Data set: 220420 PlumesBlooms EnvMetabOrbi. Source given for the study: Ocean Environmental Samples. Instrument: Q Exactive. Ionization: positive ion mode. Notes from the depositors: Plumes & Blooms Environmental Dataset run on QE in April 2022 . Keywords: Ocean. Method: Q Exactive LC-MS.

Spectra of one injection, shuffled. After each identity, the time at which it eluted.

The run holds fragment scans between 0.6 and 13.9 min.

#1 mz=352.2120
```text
352.212 | 47 <C19H30NO5+ (precursor)>
335.186 | 80 <C19H27O5+ loss of NH3>
335.149 | 88
317.175 | 100 <C19H25O4+ loss of H2O + NH3>
317.138 | 62
299.164 | 43 <C19H23O3+ loss of 2 H2O + NH3>
289.180 | 31 <C18H25O3+ loss of CH5NO2>
289.144 | 49 <C17H21O4+ loss of C2H9NO>
271.169 | 37 <C18H23O2+ loss of CH7NO3>
271.133 | 27 <C17H19O3+ loss of C2H11NO2>
```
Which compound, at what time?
Ion C19H30NO5+, likely [M+NH4]+ of C19H26O5; structure open. Confidence 0.95. Observed at 7.3 min.

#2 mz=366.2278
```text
349.202 | 49 <C20H29O5+ loss of NH3>
349.165 | 75
343.112 | 28
331.191 | 100 <C20H27O4+ loss of H2O + NH3>
331.154 | 64
313.180 | 44 <C20H25O3+ loss of 2 H2O + NH3>
303.195 | 27 <C19H27O3+ loss of CH5NO2>
303.159 | 42 <C18H23O4+ loss of C2H9NO>
285.185 | 44 <C19H25O2+ loss of CH7NO3>
285.149 | 29 <C18H21O3+ loss of C2H11NO2>
```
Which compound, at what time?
Ion C20H32NO5+, likely [M+NH4]+ of C20H28O5; structure open. Confidence 0.97. Observed at 8.1 min.

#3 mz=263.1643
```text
263.164 | 100 <C16H23O3+ (precursor)>
245.154 | 59 <C16H21O2+ loss of H2O>
217.159 | 25 <C15H21O+ loss of CH2O2>
203.143 | 15 <C14H19O+ loss of C2H4O2>
175.148 | 18 <C13H19+ loss of C3H4O3>
161.096 | 16 <C11H13O+>
159.117 | 19 <C12H15+>
133.101 | 19 <C10H13+>
123.044 | 15
119.086 | 15 <C9H11+>
```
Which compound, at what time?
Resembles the [M+H]+ spectrum of parthenolide (C=C1C(=O)OC2C1CCC(C)=CCCC1(C)OC21, m/z 249.1485); the precursor differs by +CH2. (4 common, 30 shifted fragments) So [M+H]+ of C16H22O3. Treat the relationship as a lead only. Observed at 8.2 min.

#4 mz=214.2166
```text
214.217 | 100 <C13H28NO+ (precursor)>
197.190 | 1 <C13H25O+ loss of NH3>
196.206 | 4 <C13H26N+ loss of H2O>
137.133 | 1 <C10H17+ loss of C3H11NO>
123.117 | 3
109.101 | 9 <C8H13+>
97.101 | 6 <C7H13+>
95.086 | 19 <C7H11+>
83.086 | 7 <C6H11+>
81.070 | 14 <C6H9+>
```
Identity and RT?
Composition C13H28NO+; not identified further. Confidence 1.00. Observed at 8.2 min.

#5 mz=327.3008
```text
327.301 | 14 <C19H39N2O2+ (precursor)>
309.290 | 5 <C19H37N2O+ loss of H2O>
213.196 | 100 <C12H25N2O+>
201.196 | 3
184.170 | 7 <C11H22NO+>
156.138 | 4
142.159 | 5 <C9H20N+>
130.159 | 5 <C8H20N+>
128.143 | 14 <C8H18N+>
83.061 | 7 <C4H7N2+>
```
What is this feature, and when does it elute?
Ion C19H39N2O2+, likely [M+H]+ of C19H38N2O2; structure open. Confidence 0.88. Observed at 7.9 min.

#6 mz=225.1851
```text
225.185 | 100 <C14H25O2+ (precursor)>
207.175 | 71 <C14H23O+ loss of H2O>
189.164 | 41 <C14H21+ loss of 2 H2O>
163.148 | 30 <C12H19+ loss of C2H6O2>
133.101 | 38
109.101 | 24 <C8H13+>
109.065 | 59 <C7H9O+>
95.086 | 33 <C7H11+>
93.070 | 48 <C7H9+>
81.070 | 39 <C6H9+>
```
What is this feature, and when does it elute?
Composition C14H25O2+; not identified further. Confidence 1.00. Observed at 7.9 min.

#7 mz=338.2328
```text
338.233 | 17 <C19H32NO4+ (precursor)>
321.207 | 7 <C19H29O4+ loss of NH3>
321.170 | 19
320.222 | 82 <C19H30NO3+ loss of H2O>
303.196 | 9 <C19H27O3+ loss of H2O + NH3>
303.159 | 13
285.185 | 12 <C19H25O2+ loss of 2 H2O + NH3>
275.164 | 11 <C17H23O3+ loss of C2H9NO>
123.044 | 7 <C7H7O2+>
86.097 | 100 <C5H12N+>
```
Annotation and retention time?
Composition C19H32NO4+; not identified further. Confidence 0.99. Observed at 8.3 min.

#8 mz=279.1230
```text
279.123 | 44 <C15H19O5+ (precursor)>
262.180 | 53
261.148 | 26
261.112 | 100 <C15H17O4+ loss of H2O>
243.102 | 67 <C15H15O3+ loss of 2 H2O>
233.117 | 77 <C14H17O3+ loss of CH2O2>
215.107 | 89 <C14H15O2+ loss of CH2O2 + H2O>
193.050 | 33 <C10H9O4+ loss of C5H10O>
149.023 | 62 <C8H5O3+>
141.055 | 60 <C7H9O3+>
```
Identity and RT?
Composition C15H19O5+; not identified further. Confidence 1.00. Observed at 7.5 min.

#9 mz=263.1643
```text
263.164 | 100 <C16H23O3+ (precursor)>
245.154 | 35 <C16H21O2+ loss of H2O>
245.117 | 11
203.143 | 13 <C14H19O+ loss of C2H4O2>
189.091 | 10 <C12H13O2+ loss of C4H10O>
161.096 | 17 <C11H13O+>
147.080 | 13 <C10H11O+>
137.096 | 22 <C9H13O+>
133.101 | 15 <C10H13+>
107.086 | 11 <C8H11+>
```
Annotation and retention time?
Composition C16H23O3+; not identified further. Confidence 1.00. Observed at 7.6 min.

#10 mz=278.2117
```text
278.212 | 100 <C17H28NO2+ (precursor)>
261.149 | 11
236.201 | 27 <C15H26NO+ loss of C2H2O>
219.175 | 16 <C15H23O+ loss of C2H5NO>
201.164 | 10 <C15H21+ loss of C2H7NO2>
161.133 | 15 <C12H17+>
151.112 | 7 <C10H15O+>
145.101 | 7 <C11H13+>
135.117 | 7 <C10H15+>
95.086 | 7 <C7H11+>
```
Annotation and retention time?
Ion C17H28NO2+, likely [M+H]+ of C17H27NO2; structure open. Confidence 0.88. Observed at 7.9 min.

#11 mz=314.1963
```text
297.170 | 8 <C16H25O5+ loss of NH3>
237.149 | 100 <C14H21O3+ loss of C2H7NO2>
219.138 | 24 <C14H19O2+ loss of C2H9NO3>
173.133 | 45 <C13H17+>
163.112 | 25 <C11H15O+>
145.101 | 19 <C11H13+>
144.102 | 12
133.101 | 10 <C10H13+>
121.101 | 8 <C9H13+>
109.101 | 10 <C8H13+>
```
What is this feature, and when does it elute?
Composition C16H28NO5+; not identified further. Confidence 1.00. Observed at 8.2 min.

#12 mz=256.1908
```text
238.180 | 85 <C14H24NO2+ loss of H2O>
210.185 | 89 <C13H24NO+ loss of CH2O2>
193.159 | 58 <C13H21O+ loss of CH5NO2>
175.148 | 100 <C13H19+ loss of CH7NO3>
151.148 | 15 <C11H19+>
133.101 | 28 <C10H13+>
119.086 | 24 <C9H11+>
109.101 | 47 <C8H13+>
95.086 | 52 <C7H11+>
81.070 | 21 <C6H9+>
```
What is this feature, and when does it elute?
Ion C14H26NO3+, likely [M+H]+ of C14H25NO3; structure open. Confidence 0.90. Observed at 7.7 min.

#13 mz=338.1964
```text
338.199 | 24 <C18H28NO5+ (precursor)>
321.169 | 100 <C18H25O5+ loss of NH3>
321.133 | 20
303.159 | 77 <C18H23O4+ loss of H2O + NH3>
285.149 | 24 <C18H21O3+ loss of 2 H2O + NH3>
275.164 | 42 <C17H23O3+ loss of CH5NO2>
261.149 | 19 <C16H21O3+ loss of C2H7NO2>
257.154 | 38 <C17H21O2+ loss of CH7NO3>
155.107 | 97 <C9H15O2+>
97.065 | 16 <C6H9O+>
```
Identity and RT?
Ion C18H28NO5+, likely [M+NH4]+ of C18H24O5; structure open. Confidence 0.94. Observed at 7.5 min.

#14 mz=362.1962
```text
362.200 | 27 <C20H28NO5+ (precursor)>
345.169 | 100 <C20H25O5+ loss of NH3>
344.189 | 16
327.159 | 80 <C20H23O4+ loss of H2O + NH3>
309.149 | 21 <C20H21O3+ loss of 2 H2O + NH3>
299.165 | 33 <C19H23O3+ loss of CH5NO2>
281.154 | 23 <C19H21O2+ loss of CH7NO3>
200.201 | 31
198.186 | 46 <C12H24NO+>
142.123 | 21
```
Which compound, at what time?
Composition C20H28NO5+; not identified further. Confidence 1.00. Observed at 7.6 min.

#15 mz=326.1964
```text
309.170 | 31 <C17H25O5+ loss of NH3>
309.133 | 18
291.159 | 19 <C17H23O4+ loss of H2O + NH3>
277.144 | 100 <C16H21O4+ loss of CH7NO>
235.133 | 68 <C14H19O3+ loss of C3H9NO2>
217.086 | 15
193.086 | 23 <C11H13O3+>
167.070 | 97 <C9H11O3+>
137.060 | 34 <C8H9O2+>
111.081 | 17 <C7H11O+>
```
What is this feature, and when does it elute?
Ion C17H28NO5+, likely [M+NH4]+ of C17H24O5; structure open. Confidence 0.99. Observed at 8.0 min.

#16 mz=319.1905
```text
319.191 | 100 <C19H27O4+ (precursor)>
301.180 | 81 <C19H25O3+ loss of H2O>
301.143 | 50
273.149 | 38 <C17H21O3+ loss of C2H6O>
184.178 | 30
163.112 | 31 <C11H15O+>
145.101 | 29 <C11H13+>
142.159 | 38
125.096 | 40 <C8H13O+>
107.085 | 57 <C8H11+>
```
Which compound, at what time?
Composition C19H27O4+; not identified further. Confidence 1.00. Observed at 8.3 min.

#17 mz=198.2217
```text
198.222 | 100 <C13H28N+ (precursor)>
181.123 | 7
152.144 | 3
115.039 | 2
103.125 | 2
97.101 | 11 <C7H13+>
91.890 | 3
90.995 | 3
83.086 | 17 <C6H11+>
77.896 | 2
```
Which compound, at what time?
Composition C13H28N+; not identified further. Confidence 0.99. Observed at 8.0 min.

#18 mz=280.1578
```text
263.165 | 12
262.126 | 17
155.143 | 5 <C10H19O+>
140.053 | 6
137.096 | 5
126.022 | 100 <C2H8NO3S+>
108.011 | 4 <C2H6NO2S+>
95.086 | 9 <C7H11+>
85.101 | 5 <C6H13+>
81.070 | 7 <C6H9+>
```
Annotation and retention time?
C12H25NO4S, [M+H]+: Tau-C10:0 or an isomer (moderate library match). CCCCCCCCCC(=O)NCCS(=O)(=O)O. Observed at 7.6 min.

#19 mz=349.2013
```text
349.201 | 100 <C20H29O5+ (precursor)>
331.191 | 26 <C20H27O4+ loss of H2O>
313.180 | 13 <C20H25O3+ loss of 2 H2O>
275.128 | 22 <C16H19O4+ loss of C4H10O>
271.169 | 10 <C18H23O2+ loss of C2H6O3>
215.107 | 13 <C14H15O2+>
207.138 | 12 <C13H19O2+>
189.127 | 11 <C13H17O+>
177.091 | 10 <C11H13O2+>
151.076 | 33 <C9H11O2+>
```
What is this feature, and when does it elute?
Composition C20H29O5+; not identified further. Confidence 1.00. Observed at 7.3 min.

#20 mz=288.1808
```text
253.144 | 100 <C14H21O4+ loss of H2O + NH3>
155.070 | 46 <C8H11O3+>
127.075 | 5 <C7H11O2+>
117.091 | 56 <C6H13O2+>
109.065 | 10 <C7H9O+>
99.081 | 81 <C6H11O+>
81.070 | 5 <C6H9+>
```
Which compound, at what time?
Ion C14H26NO5+, likely [M+NH4]+ of C14H22O5; structure open. Confidence 0.99. Observed at 8.1 min.

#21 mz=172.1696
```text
172.170 | 100 <C10H22NO+ (precursor)>
148.977 | 2
143.150 | 2
130.966 | 2
130.159 | 15 <C8H20N+ loss of C2H2O>
116.107 | 17 <C6H14NO+ loss of C4H8>
109.101 | 2 <C8H13+ loss of C2H9NO>
105.964 | 1
101.115 | 3
100.112 | 2 <C6H14N+ loss of C4H8O>
```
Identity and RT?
Ion C10H22NO+, likely [M+H]+ of C10H21NO; structure open. Class: Carboxylic acids and derivatives. Confidence 0.96. Observed at 8.3 min.
Possible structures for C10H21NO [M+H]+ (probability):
N,N-Dibutylacetamide, CCCCN(CCCC)C(C)=O (17%)
other (83%)

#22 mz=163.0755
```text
163.076 | 29 <C10H11O2+ (precursor)>
105.034 | 100 <C7H5O+ loss of C3H6O>
```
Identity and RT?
Ion C10H11O2+, likely [M+H]+ of C10H10O2; structure open. Confidence 0.96. Observed at 7.5 min.
Possible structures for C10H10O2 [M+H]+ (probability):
Allyl benzoate, C=CCOC(=O)c1ccccc1 (16%)
Benzoylacetone, CC(=O)CC(=O)c1ccccc1 (16%)
1-(7-methoxycyclohepta-1,3,4,6-tetraen-1-yl)ethanone, COC1=CC=C=CC=C1C(C)=O (10%)
other (58%)

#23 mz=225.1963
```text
225.195 | 8 <C13H25N2O+ (precursor)>
208.170 | 22 <C13H22NO+ loss of NH3>
207.157 | 51
180.175 | 100 <C12H22N+ loss of CH3NO>
165.111 | 12
163.148 | 8 <C12H19+ loss of CH6N2O>
138.128 | 8 <C9H16N+ loss of C4H9NO>
124.112 | 12 <C8H14N+>
110.097 | 7 <C7H12N+>
107.086 | 9 <C8H11+>
```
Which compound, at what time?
Composition C13H25N2O+; not identified further. Confidence 0.98. Observed at 8.1 min.

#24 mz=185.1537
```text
185.154 | 76 <C11H21O2+ (precursor)>
149.133 | 54 <C11H17+ loss of 2 H2O>
123.117 | 14 <C9H15+ loss of C2H6O2>
121.101 | 24 <C9H13+ loss of C2H8O2>
109.101 | 100 <C8H13+ loss of C3H8O2>
107.086 | 40 <C8H11+ loss of C3H10O2>
93.070 | 40 <C7H9+ loss of C4H12O2>
85.065 | 27 <C5H9O+>
83.086 | 14 <C6H11+>
81.070 | 27 <C6H9+>
```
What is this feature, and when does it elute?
Ion C11H21O2+, likely [M+H]+ of C11H20O2; structure open. Confidence 0.91. Observed at 7.5 min.

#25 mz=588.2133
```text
588.209 | 19 <C22H38NO17+ (precursor)>
196.133 | 100 <C11H18NO2+>
136.112 | 72 <C9H14N+>
109.065 | 9 <C7H9O+>
105.070 | 7 <C8H9+>
103.039 | 9 <C4H7O3+>
95.049 | 7 <C6H7O+>
93.070 | 7 <C7H9+>
89.060 | 10 <C4H9O2+>
87.044 | 8 <C4H7O2+>
```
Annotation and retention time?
Formula only (level 4): ion C22H38NO17+; adduct uncertain. Observed at 7.3 min.

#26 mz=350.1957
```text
350.201 | 23 <C19H28NO5+ (precursor)>
333.206 | 30
333.170 | 100 <C19H25O5+ loss of NH3>
315.196 | 34
315.159 | 48 <C19H23O4+ loss of H2O + NH3>
287.164 | 47 <C18H23O3+ loss of CH5NO2>
279.159 | 18 <C16H23O4+ loss of C3H5NO>
269.154 | 31 <C18H21O2+ loss of CH7NO3>
206.154 | 36 <C13H20NO+>
125.096 | 19 <C8H13O+>
```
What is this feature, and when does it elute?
Composition C19H28NO5+; not identified further. Confidence 1.00. Observed at 8.3 min.

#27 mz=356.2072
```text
339.180 | 41 <C18H27O6+ loss of NH3>
339.143 | 23
321.170 | 100 <C18H25O5+ loss of H2O + NH3>
303.159 | 35 <C18H23O4+ loss of 2 H2O + NH3>
293.175 | 77 <C17H25O4+ loss of CH5NO2>
275.164 | 41 <C17H23O3+ loss of CH7NO3>
233.154 | 29 <C15H21O2+>
205.159 | 36 <C14H21O+>
147.117 | 35 <C11H15+>
133.101 | 21 <C10H13+>
```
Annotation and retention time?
Ion C18H30NO6+, likely [M+NH4]+ of C18H26O6; structure open. Confidence 0.95. Observed at 7.3 min.

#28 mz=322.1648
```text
305.175 | 42
305.138 | 99 <C17H21O5+ loss of NH3>
287.164 | 24
287.128 | 100 <C17H19O4+ loss of H2O + NH3>
259.169 | 13
259.133 | 12 <C16H19O3+ loss of CH5NO2>
241.122 | 10 <C16H17O2+ loss of CH7NO3>
227.106 | 11 <C15H15O2+ loss of C2H9NO3>
213.127 | 13 <C15H17O+>
199.169 | 24
```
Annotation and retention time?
Ion C17H24NO5+, likely [M+NH4]+ of C17H20O5; structure open. Confidence 0.96. Observed at 8.3 min.

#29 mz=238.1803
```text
210.185 | 42 <C13H24NO+ loss of CO>
193.159 | 41 <C13H21O+ loss of CH3NO>
175.148 | 100 <C13H19+ loss of CH5NO2>
147.117 | 18 <C11H15+ loss of C3H9NO2>
133.101 | 37 <C10H13+>
119.086 | 34 <C9H11+>
109.101 | 66 <C8H13+>
95.086 | 81 <C7H11+>
93.070 | 17 <C7H9+>
81.070 | 35 <C6H9+>
```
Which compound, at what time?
Composition C14H24NO2+; not identified further. Confidence 0.97. Observed at 7.7 min.

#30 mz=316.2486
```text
316.249 | 54 <C17H34NO4+ (precursor)>
257.175 | 11 <C14H25O4+ loss of C3H9N>
155.143 | 4
85.029 | 100 <C4H5O2+>
```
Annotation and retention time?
acylcarnitine; CAR 10:0; C17H33NO4; [M+H]+. Observed at 7.6 min.

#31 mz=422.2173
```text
405.191 | 88 <C22H29O7+ loss of NH3>
387.181 | 100 <C22H27O6+ loss of H2O + NH3>
369.208 | 25
369.170 | 41 <C22H25O5+ loss of 2 H2O + NH3>
359.186 | 61 <C21H27O5+ loss of CH5NO2>
345.171 | 24 <C20H25O5+ loss of C2H7NO2>
341.175 | 47 <C21H25O4+ loss of CH7NO3>
313.180 | 24 <C20H25O3+>
155.107 | 26 <C9H15O2+>
107.086 | 25 <C8H11+>
```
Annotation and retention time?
Ion C22H32NO7+, likely [M+NH4]+ of C22H28O7; structure open. Confidence 0.93. Observed at 7.4 min.

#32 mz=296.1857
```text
296.187 | 22 <C16H26NO4+ (precursor)>
279.159 | 100 <C16H23O4+ loss of NH3>
261.149 | 86 <C16H21O3+ loss of H2O + NH3>
243.139 | 12 <C16H19O2+ loss of 2 H2O + NH3>
233.154 | 42 <C15H21O2+ loss of CH5NO2>
219.139 | 16 <C14H19O2+ loss of C2H7NO2>
187.148 | 14 <C14H19+>
173.132 | 11 <C13H17+>
155.107 | 51 <C9H15O2+>
133.102 | 11 <C10H13+>
```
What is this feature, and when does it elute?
Ion C16H26NO4+, likely [M+NH4]+ of C16H22O4; structure open. Confidence 0.94. Observed at 7.8 min.

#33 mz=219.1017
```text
219.102 | 100 <C13H15O3+ (precursor)>
201.128 | 9
201.091 | 5 <C13H13O2+ loss of H2O>
177.055 | 80 <C10H9O3+ loss of C3H6>
149.060 | 5 <C9H9O2+ loss of C4H6O>
135.044 | 15 <C8H7O2+ loss of C5H8O>
121.065 | 4 <C8H9O+ loss of C5H6O2>
107.049 | 6 <C7H7O+>
93.070 | 4 <C7H9+>
79.055 | 5 <C6H7+>
```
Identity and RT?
Composition C13H15O3+; not identified further. Confidence 1.00. Observed at 7.5 min.
